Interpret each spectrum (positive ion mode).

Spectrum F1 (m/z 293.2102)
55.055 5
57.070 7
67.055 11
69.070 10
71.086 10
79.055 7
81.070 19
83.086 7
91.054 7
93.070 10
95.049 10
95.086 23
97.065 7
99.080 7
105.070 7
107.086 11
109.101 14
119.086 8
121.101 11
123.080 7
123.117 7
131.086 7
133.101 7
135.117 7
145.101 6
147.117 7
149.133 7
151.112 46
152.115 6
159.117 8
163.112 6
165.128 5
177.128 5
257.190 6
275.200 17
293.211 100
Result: Ion formula C18H29O3+; adduct and structure open. Confidence 1.00. Elutes at 5.1 min.

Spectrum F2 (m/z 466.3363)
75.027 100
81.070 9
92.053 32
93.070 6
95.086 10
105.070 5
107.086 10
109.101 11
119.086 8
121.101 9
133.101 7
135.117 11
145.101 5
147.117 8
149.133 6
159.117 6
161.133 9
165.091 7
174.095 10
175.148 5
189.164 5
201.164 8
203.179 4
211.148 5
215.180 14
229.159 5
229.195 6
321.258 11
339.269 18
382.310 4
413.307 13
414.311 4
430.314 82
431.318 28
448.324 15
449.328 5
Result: Fragments: 430.314 C27H44NOS+, 339.269 C24H35O+, 92.053 C3H10NS+, 75.027 C3H7S+. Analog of Met-HDCA (CSCCC(NC(=O)CCC(C)C1CCC2C3CC(O)C4CC(O)CCC4(C)C3CCC12C)C(=O)O); mass difference -58.0055, -C2H2O2. So [M+H]+ of C27H47NO3S. The formula is firmer than the structure. Elutes at 5.0 min.

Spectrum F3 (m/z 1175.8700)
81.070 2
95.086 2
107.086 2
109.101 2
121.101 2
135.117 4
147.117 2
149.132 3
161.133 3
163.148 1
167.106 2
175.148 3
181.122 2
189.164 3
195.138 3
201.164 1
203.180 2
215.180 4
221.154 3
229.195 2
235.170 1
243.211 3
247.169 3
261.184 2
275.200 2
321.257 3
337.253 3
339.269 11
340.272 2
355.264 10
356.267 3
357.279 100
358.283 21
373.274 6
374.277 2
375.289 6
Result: Not annotated. Elutes at 5.0 min.

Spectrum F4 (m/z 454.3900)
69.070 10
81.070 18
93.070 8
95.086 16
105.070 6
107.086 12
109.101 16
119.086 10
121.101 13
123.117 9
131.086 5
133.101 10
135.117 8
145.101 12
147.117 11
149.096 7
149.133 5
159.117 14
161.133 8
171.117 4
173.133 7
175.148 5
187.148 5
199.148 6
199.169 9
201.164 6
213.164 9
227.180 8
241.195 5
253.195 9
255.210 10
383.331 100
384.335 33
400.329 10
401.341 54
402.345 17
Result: Fragments: 401.341 C27H45O2+, 383.331 C27H43O+, 81.070 C6H9+. 5beta-cholestane-3alpha,7alpha,12alpha,26-tetrol, CC(CO)CCCC(C)C1CCC2C3C(O)CC4CC(O)CCC4(C)C3CC(O)C12C or a close isomer (C27H48O4, [M+NH4]+). Likely class: Steroids and steroid derivatives. Confidence 0.92. Elutes at 5.1 min.
Structure candidates for C27H48O4 [M+NH4]+, most likely first: 5beta-cholestane-3alpha,7alpha,12alpha,26-tetrol, CC(CO)CCCC(C)C1CCC2C3C(O)CC4CC(O)CCC4(C)C3CC(O)C12C 0.42 | 5beta-Cholestane-3alpha,7alpha,12alpha,23-tetrol, CC(C)CC(O)CC(C)C1CCC2C3C(O)CC4CC(O)CCC4(C)C3CC(O)C12C 0.05 | Cholestane-3,7,12,25-tetrol, CC(CCCC(C)(C)O)C1CCC2C3C(O)CC4CC(O)CCC4(C)C3CC(O)C12C 0.04 | 5alpha-Cholestane-3alpha,7alpha,16alpha,26-tetrol, CC(CO)CCCC(C)C1C(O)CC2C3C(O)CC4CC(O)CCC4(C)C3CCC21C 0.04 | 5beta-cholestane-3alpha,7alpha,12alpha,24-tetrol, CC(C)C(O)CCC(C)C1CCC2C3C(O)CC4CC(O)CCC4(C)C3CC(O)C12C 0.03 | other 0.42

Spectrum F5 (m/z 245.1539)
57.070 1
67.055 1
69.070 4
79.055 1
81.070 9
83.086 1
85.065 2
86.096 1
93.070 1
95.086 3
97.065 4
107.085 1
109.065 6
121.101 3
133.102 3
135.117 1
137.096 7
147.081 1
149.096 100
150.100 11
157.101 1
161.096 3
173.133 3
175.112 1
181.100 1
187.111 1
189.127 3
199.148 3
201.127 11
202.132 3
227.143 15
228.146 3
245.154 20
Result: Main product ions: 227.143 C16H19O+, 201.127 C14H17O+, 149.096 C10H13O+, 81.070 C6H9+. Ion formula C16H21O2+; adduct and structure open. Likely class: Benzopyrans. Confidence 1.00. Elutes at 5.0 min.

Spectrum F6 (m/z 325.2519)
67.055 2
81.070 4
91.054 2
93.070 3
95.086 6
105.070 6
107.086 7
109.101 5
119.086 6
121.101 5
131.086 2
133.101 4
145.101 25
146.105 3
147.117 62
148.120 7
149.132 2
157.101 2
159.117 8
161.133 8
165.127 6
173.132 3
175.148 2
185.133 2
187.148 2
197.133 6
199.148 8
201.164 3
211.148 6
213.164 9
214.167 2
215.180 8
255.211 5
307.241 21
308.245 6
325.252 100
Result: Fragments: 307.241 C23H31+, 213.164 C16H21+, 147.117 C11H15+, 145.101 C11H13+. Ion formula C23H33O+; adduct and structure open. Confidence 0.99. Elutes at 4.8 min.

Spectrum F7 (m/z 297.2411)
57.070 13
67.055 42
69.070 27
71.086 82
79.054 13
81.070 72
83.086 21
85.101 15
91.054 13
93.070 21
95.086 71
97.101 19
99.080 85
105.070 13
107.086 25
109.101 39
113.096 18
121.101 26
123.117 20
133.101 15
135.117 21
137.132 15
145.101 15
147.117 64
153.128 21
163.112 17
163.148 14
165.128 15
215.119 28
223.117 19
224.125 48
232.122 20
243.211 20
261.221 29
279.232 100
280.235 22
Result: Ion formula C18H33O3+; adduct and structure open. Confidence 1.00. Elutes at 4.8 min.

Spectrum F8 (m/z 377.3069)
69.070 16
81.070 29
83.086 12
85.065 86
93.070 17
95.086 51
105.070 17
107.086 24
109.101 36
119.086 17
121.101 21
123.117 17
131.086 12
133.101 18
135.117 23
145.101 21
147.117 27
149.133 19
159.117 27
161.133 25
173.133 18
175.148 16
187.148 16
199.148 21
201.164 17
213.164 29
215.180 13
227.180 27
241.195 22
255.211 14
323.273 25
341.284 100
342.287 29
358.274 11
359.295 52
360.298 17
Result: Fragment formulas: 359.295 C24H39O2+, 341.284 C24H37O+, 85.065 C5H9O+. Ion formula C24H41O3+; adduct and structure open. Confidence 1.00. Elutes at 4.8 min.

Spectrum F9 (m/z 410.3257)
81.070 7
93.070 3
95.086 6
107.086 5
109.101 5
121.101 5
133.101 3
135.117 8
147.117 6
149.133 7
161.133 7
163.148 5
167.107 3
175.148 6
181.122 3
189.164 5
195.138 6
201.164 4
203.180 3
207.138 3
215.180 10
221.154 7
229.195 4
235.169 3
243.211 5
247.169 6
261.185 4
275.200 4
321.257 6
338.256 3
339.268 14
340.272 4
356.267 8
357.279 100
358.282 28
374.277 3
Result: Main product ions: 357.279 C24H37O2+, 339.268 C24H35O+, 215.180 C16H23+, 149.133 C11H17+, 135.117 C10H15+, 81.070 C6H9+. [M+NH4]+, C24H40O4, CC(CCC(=O)O)C1CCC2C3CCC4CC(O)CCC4(C)C3CC(O)C12C, Deoxycholic acid [level 2] Alternative with the same formula: ChenoDeoxyCholic acid (CC(CCC(=O)O)C1CCC2C3C(O)CC4CC(O)CCC4(C)C3CCC12C). (Steroids and steroid derivatives). Elutes at 4.9 min.

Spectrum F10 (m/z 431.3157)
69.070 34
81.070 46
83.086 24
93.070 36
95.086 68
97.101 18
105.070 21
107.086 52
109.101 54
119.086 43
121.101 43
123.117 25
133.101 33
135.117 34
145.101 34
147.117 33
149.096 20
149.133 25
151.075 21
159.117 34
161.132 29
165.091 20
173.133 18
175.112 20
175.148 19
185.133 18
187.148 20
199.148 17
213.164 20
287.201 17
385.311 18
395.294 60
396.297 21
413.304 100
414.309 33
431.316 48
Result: Ion formula C27H43O4+; adduct and structure open. Confidence 1.00. Elutes at 5.1 min.

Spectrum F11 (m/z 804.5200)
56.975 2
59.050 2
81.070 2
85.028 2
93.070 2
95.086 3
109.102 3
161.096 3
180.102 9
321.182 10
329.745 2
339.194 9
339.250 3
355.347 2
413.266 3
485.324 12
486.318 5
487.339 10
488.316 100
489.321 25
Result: Not annotated. Elutes at 5.1 min.

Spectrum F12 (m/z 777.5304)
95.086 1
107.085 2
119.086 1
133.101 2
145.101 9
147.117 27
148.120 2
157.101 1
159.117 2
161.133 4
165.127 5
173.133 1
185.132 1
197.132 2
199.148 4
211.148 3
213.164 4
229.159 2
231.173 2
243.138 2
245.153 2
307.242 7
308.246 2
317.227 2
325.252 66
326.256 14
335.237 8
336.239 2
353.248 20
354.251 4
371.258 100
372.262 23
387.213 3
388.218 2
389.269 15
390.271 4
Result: Ion formula C48H73O8+; adduct and structure open. Likely class: Steroids and steroid derivatives. Confidence 1.00. Elutes at 4.8 min.

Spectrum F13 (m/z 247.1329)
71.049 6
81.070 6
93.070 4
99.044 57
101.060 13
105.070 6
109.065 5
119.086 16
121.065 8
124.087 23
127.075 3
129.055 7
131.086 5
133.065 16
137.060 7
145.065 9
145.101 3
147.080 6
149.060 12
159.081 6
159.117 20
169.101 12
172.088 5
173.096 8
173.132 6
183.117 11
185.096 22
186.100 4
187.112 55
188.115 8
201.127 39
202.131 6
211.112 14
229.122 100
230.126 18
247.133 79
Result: Peaks explained: 229.122 C15H17O2+, 187.112 C13H15O+, 99.044 C5H7O2+. Ion formula C15H19O3+; adduct and structure open. Confidence 1.00. Elutes at 4.9 min.

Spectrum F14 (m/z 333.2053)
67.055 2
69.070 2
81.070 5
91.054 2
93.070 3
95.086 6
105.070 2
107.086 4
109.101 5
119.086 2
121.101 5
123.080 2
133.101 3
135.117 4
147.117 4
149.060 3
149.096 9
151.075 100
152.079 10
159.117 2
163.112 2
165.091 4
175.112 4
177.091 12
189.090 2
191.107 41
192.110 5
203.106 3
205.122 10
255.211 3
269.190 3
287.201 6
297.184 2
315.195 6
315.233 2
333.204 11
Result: Main product ions: 191.107 C12H15O2+, 151.075 C9H11O2+. Ion formula C20H29O4+; adduct and structure open. Confidence 1.00. Elutes at 4.9 min.

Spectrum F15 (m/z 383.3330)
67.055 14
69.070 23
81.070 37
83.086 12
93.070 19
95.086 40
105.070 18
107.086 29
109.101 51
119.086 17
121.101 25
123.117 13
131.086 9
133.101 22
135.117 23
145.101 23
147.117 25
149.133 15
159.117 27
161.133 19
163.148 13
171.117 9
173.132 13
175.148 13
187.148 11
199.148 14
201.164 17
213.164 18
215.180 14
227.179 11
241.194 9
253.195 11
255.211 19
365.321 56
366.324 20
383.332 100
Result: Ion formula C27H43O+; adduct and structure open. Likely class: Steroids and steroid derivatives. Confidence 1.00. Elutes at 5.0 min.

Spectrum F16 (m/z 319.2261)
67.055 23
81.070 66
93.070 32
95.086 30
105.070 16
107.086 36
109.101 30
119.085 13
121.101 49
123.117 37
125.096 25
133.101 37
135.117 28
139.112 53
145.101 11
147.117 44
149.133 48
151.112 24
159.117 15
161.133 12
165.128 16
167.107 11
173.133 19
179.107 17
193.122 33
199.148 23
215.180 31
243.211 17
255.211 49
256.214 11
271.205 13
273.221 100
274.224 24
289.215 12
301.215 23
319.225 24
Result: Ion formula C20H31O3+; adduct and structure open. Likely class: Prenol lipids. Confidence 1.00. Elutes at 4.9 min.

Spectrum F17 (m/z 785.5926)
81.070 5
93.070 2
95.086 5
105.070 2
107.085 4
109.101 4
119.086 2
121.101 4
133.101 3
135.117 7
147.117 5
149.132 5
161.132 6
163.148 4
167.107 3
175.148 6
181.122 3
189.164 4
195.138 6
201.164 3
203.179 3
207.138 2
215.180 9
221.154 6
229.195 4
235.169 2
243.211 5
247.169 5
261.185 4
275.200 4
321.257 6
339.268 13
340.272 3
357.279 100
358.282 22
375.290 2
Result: Ion formula C48H81O8+; adduct and structure open. Likely class: Steroids and steroid derivatives. Confidence 1.00. Elutes at 4.9 min.
Structure candidates for C24H40O4 [2M+H]+, most likely first: Hyodeoxycholic acid, CC(CCC(=O)O)C1CCC2C3CC(O)C4CC(O)CCC4(C)C3CCC12C 0.30 | ChenoDeoxyCholic acid, CC(CCC(=O)O)C1CCC2C3C(O)CC4CC(O)CCC4(C)C3CCC12C 0.12 | CC(CCC(=O)O)C1CCC2C3CCC4CC(O)CCC4(C)C3C(O)CC12C 0.04 | other 0.54

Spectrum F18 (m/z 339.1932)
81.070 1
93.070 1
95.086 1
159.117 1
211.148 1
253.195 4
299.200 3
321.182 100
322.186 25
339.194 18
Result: Ion C20H28NaO3+, likely [M+Na]+ of C20H28O3; structure open. Confidence 0.92. Elutes at 5.0 min.
Structure candidates for C20H28O3 [M+Na]+, most likely first: CC(C)(O)c1ccc2c(c1)CCC1C(C)(C(=O)O)CCCC21C 0.47 | CC(C)c1ccc2c(c1)C(O)CC1C(C)(C(=O)O)CCCC21C 0.10 | other 0.43

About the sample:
Sample origin: Rattus norvegicus
Mass spectrometer: Q Exactive
Material: feces
Dataset: ONR RatStudy
Repository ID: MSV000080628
